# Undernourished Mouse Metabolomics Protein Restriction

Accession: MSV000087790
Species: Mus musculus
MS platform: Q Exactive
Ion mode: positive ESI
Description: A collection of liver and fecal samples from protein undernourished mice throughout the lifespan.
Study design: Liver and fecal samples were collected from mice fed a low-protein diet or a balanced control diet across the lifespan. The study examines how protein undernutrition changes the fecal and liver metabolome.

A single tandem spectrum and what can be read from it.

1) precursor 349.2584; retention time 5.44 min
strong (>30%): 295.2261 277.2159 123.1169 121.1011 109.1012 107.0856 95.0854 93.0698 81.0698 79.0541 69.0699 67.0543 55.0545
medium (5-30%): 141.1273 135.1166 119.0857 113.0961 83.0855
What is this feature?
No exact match. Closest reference: FA 18:1;O2 ([M+H]+ 315.2530), shifted by +34.0055 (+H2O2). Ion C18H37O6+, neutral C18H36O6. Treat the relationship as a lead only.
Assigned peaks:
295.2261 C18H31O3+ (loss of 3 H2O)
135.1166 C10H15+
123.1169 C9H15+
121.1011 C9H13+
119.0857 C9H11+
109.1012 C8H13+
107.0856 C8H11+
95.0854 C7H11+
93.0698 C7H9+
83.0855 C6H11+
81.0698 C6H9+
79.0541 C6H7+
69.0699 C5H9+
67.0543 C5H7+
55.0545 C4H7+
